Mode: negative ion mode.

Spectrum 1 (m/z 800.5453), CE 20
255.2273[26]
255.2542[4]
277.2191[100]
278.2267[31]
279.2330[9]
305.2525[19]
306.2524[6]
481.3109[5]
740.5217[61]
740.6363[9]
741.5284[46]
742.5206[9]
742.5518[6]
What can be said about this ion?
C43H79NO10P-; most likely C42H78NO8P as [M+HCOO]-. No structure assigned. Class: Glycerophospholipids. tR 4.1 min.
Peak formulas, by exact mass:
- 277.2191: C18H29O2-
- 481.3109: C27H46O5P-
- 740.5217: C41H75NO8P-

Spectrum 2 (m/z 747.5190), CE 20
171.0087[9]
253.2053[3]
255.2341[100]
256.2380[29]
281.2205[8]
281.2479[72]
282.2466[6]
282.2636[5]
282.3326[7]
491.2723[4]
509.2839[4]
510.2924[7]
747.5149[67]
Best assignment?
Level 3: PG 16:0_18:1 | C40H77O10P | [M-H]-. tR 4.1 min.
Peak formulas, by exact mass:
- 255.2341: C16H31O2-
- 281.2479: C18H33O2-
- 747.5149: precursor

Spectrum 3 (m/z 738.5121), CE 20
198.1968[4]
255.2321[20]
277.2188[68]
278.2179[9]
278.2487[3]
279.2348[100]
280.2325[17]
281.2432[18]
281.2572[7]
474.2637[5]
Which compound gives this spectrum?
Tentative: PE 18:2_18:2 (C41H74NO8P, [M-H]-). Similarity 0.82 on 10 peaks. tR 4.1 min.
Peak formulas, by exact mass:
- 277.2188: C18H29O2-
- 279.2348: C18H31O2-

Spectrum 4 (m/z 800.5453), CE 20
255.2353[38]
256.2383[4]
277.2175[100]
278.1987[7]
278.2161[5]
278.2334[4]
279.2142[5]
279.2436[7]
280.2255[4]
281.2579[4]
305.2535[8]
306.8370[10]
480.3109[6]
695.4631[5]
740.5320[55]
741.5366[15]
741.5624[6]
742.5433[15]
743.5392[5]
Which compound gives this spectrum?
Fragments are those of a phosphatidylcholine. Mass fits PC 16:0_18:3, C42H78NO8P, as [M+HCOO]-. tR 4.1 min.
Peak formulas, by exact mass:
- 255.2353: C16H31O2-
- 277.2175: C18H29O2-
- 278.1987: C13H28NO5-
- 279.2142: C21H27-
- 480.3109: C23H47NO7P-

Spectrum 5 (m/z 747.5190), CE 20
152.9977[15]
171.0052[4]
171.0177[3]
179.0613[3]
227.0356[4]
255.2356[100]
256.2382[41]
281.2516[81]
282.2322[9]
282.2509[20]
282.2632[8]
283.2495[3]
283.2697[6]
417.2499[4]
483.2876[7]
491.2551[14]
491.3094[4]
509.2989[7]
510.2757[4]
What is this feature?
Lipid: PG 16:0_18:1 (C40H77O10P, [M-H]-). tR 4.1 min.

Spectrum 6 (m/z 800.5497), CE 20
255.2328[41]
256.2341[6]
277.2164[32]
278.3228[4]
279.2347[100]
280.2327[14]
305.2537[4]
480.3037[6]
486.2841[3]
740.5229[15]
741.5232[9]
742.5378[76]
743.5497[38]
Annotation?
Head-group and chain ions give phosphatidylcholine: PC 16:0_18:3, C42H78NO8P, [M+HCOO]-. tR 4.1 min.
Peak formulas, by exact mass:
- 255.2328: C16H31O2-
- 277.2164: C18H29O2-
- 279.2347: C18H31O2-
- 740.5229: C41H75NO8P-
- 742.5378: C41H77NO8P-

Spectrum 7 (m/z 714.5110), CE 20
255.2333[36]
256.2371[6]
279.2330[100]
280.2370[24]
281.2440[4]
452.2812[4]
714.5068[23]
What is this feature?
[M-H]- of PE 16:0_18:2, C39H74NO8P (rule-based lipid annotation). tR 4.2 min.
Peak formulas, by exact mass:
- 255.2333: C16H31O2-
- 279.2330: C18H31O2-
- 714.5068: precursor

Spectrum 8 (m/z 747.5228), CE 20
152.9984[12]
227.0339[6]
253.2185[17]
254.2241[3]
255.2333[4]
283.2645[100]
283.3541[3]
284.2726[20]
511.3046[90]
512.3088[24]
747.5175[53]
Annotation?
C40H76O10P-; most likely C40H77O10P as [M-H]-. No structure assigned. Class: Glycerophospholipids. tR 4.2 min.
Peak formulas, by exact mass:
- 253.2185: C16H29O2-
- 283.2645: C18H35O2-
- 511.3046: C24H48O9P-
- 747.5175: precursor

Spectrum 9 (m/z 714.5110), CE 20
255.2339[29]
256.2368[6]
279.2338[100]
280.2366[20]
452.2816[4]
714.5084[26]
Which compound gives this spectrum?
[M-H]- of PE 16:0_18:2, C39H74NO8P (rule-based lipid annotation). tR 4.2 min.
Peak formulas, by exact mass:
- 255.2339: C16H31O2-
- 279.2338: C18H31O2-
- 714.5084: precursor

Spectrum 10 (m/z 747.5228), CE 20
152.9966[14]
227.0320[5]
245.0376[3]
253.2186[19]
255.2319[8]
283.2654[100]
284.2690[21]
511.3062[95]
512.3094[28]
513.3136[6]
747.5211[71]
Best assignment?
phosphatidylglycerol (or its isomer BMP); PG 16:1_18:0; C40H77O10P; [M-H]-. tR 4.2 min.
Peak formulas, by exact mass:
- 152.9966: C3H6O5P-
- 227.0320: C6H12O7P-
- 253.2186: C16H29O2-
- 255.2319: C16H31O2-
- 283.2654: C18H35O2-
- 511.3062: C24H48O9P-
- 747.5211: precursor

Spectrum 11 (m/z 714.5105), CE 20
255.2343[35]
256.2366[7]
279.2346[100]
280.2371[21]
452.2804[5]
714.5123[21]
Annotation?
C39H73NO8P-; most likely C39H74NO8P as [M-H]-. No structure assigned. tR 4.2 min.
Peak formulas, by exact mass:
- 255.2343: C16H31O2-
- 279.2346: C18H31O2-
- 452.2804: C21H43NO7P-
- 714.5123: precursor

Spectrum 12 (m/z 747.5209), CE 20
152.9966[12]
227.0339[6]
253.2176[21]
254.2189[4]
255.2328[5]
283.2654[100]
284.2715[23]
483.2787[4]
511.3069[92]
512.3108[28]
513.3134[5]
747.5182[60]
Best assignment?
phosphatidylglycerol (or its isomer BMP); PG 16:1_18:0; C40H77O10P; [M-H]-. tR 4.2 min.
Peak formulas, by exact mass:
- 152.9966: C3H6O5P-
- 253.2176: C16H29O2-
- 255.2328: C16H31O2-
- 283.2654: C18H35O2-
- 511.3069: C24H48O9P-
- 747.5182: precursor

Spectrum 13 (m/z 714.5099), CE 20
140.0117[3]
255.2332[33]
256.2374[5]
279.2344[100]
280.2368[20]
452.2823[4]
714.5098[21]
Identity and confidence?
PE 16:0_18:2, C39H74NO8P, [M-H]-; phosphatidylethanolamine by its class-specific fragments. tR 4.2 min.
Peak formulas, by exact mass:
- 255.2332: C16H31O2-
- 279.2344: C18H31O2-
- 714.5098: precursor

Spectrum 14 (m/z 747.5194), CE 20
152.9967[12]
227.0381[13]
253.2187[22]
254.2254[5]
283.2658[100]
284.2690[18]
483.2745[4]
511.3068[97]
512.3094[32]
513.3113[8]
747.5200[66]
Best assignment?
PG 16:1_18:0, C40H77O10P, [M-H]-; phosphatidylglycerol (or its isomer BMP) by its class-specific fragments. tR 4.2 min.
Peak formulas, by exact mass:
- 152.9967: C3H6O5P-
- 253.2187: C16H29O2-
- 283.2658: C18H35O2-
- 511.3068: C24H48O9P-
- 747.5200: precursor

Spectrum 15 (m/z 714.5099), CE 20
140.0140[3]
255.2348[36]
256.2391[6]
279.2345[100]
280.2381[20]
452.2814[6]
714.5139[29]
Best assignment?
C39H73NO8P-; most likely C39H74NO8P as [M-H]-. No structure assigned. tR 4.2 min.
Peak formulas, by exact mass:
- 255.2348: C16H31O2-
- 279.2345: C18H31O2-
- 452.2814: C21H43NO7P-
- 714.5139: precursor

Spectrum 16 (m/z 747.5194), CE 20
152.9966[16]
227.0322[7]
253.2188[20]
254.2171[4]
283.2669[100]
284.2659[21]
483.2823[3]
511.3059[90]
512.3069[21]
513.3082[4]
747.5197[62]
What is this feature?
Lipid: PG 16:1_18:0 (C40H77O10P, [M-H]-). tR 4.2 min.
Peak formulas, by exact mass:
- 152.9966: C3H6O5P-
- 227.0322: C6H12O7P-
- 253.2188: C16H29O2-
- 283.2669: C18H35O2-
- 511.3059: C24H48O9P-
- 747.5197: precursor

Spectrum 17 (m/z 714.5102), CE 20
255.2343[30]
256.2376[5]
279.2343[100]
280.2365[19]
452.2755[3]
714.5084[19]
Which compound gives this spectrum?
C39H73NO8P-; most likely C39H74NO8P as [M-H]-. No structure assigned. Class: Glycerophospholipids. tR 4.2 min.
Peak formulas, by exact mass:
- 255.2343: C16H31O2-
- 279.2343: C18H31O2-
- 714.5084: precursor

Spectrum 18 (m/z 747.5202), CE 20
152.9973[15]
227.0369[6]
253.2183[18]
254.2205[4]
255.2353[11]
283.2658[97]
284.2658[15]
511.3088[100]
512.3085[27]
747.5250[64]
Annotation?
phosphatidylglycerol (or its isomer BMP); PG 16:1_18:0; C40H77O10P; [M-H]-. Double-bond positions are not determined. tR 4.3 min.
Peak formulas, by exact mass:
- 152.9973: C3H6O5P-
- 227.0369: C13H7O4-
- 253.2183: C16H29O2-
- 255.2353: C16H31O2-
- 283.2658: C18H35O2-
- 511.3088: C24H48O9P-
- 747.5250: precursor

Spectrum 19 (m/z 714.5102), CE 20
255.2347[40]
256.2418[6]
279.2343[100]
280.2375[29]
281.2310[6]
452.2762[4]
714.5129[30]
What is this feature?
[M-H]- of PE 16:0_18:2, C39H74NO8P (rule-based lipid annotation). tR 4.3 min.
Peak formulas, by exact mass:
- 255.2347: C16H31O2-
- 279.2343: C18H31O2-
- 452.2762: C21H43NO7P-
- 714.5129: precursor

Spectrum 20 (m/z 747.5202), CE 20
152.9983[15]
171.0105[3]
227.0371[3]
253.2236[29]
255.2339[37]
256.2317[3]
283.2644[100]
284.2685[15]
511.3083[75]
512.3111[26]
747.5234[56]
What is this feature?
C40H76O10P-; most likely C40H77O10P as [M-H]-. No structure assigned. tR 4.3 min.
Peak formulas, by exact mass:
- 255.2339: C16H31O2-
- 283.2644: C18H35O2-
- 511.3083: C24H48O9P-
- 747.5234: precursor

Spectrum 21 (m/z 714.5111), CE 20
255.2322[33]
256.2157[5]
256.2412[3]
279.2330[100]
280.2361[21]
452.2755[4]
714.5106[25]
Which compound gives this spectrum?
phosphatidylethanolamine; PE 16:0_18:2; C39H74NO8P; [M-H]-. Chain lengths come from the fragments; sn-positions and double-bond positions are open. tR 4.3 min.
Peak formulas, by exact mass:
- 255.2322: C16H31O2-
- 279.2330: C18H31O2-
- 714.5106: precursor

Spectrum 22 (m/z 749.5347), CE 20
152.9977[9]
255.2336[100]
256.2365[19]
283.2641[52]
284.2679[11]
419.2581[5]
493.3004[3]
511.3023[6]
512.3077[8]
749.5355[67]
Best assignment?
[M-H]- of PG 16:0_18:0, C40H79O10P (rule-based lipid annotation). Branching and the place of the chain on the backbone are not determined. tR 4.3 min.
Peak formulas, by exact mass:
- 255.2336: C16H31O2-
- 283.2641: C18H35O2-
- 419.2581: C21H40O6P-
- 511.3023: C24H48O9P-
- 749.5355: precursor

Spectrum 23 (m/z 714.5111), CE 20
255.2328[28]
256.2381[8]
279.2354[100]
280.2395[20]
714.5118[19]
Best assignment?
C39H73NO8P-; most likely C39H74NO8P as [M-H]-. No structure assigned. Class: Glycerophospholipids. tR 4.3 min.
Peak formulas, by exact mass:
- 255.2328: C16H31O2-
- 279.2354: C18H31O2-
- 714.5118: precursor

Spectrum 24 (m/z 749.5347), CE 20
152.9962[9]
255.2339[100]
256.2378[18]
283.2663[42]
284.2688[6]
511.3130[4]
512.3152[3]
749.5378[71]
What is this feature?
phosphatidylglycerol (or its isomer BMP); PG 16:0_18:0; C40H79O10P; [M-H]-. tR 4.3 min.
Peak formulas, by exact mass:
- 152.9962: C3H6O5P-
- 255.2339: C16H31O2-
- 283.2663: C18H35O2-
- 749.5378: precursor

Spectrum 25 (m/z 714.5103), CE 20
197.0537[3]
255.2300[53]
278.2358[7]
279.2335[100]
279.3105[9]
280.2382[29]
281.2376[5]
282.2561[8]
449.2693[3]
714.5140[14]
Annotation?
C39H73NO8P-; most likely C39H74NO8P as [M-H]-. No structure assigned. Class: Glycerophospholipids. tR 4.3 min.
Peak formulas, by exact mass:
- 278.2358: C14H32NO4-
- 279.2335: C18H31O2-
- 714.5140: precursor

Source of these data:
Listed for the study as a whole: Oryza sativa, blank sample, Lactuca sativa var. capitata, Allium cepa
Acquired on: Waters Xevo G2 Q-Tof
Run details: growth med: soil (promix and vermiculite); organism: Benincasa hispida; tissue: leaf, stem
Dataset: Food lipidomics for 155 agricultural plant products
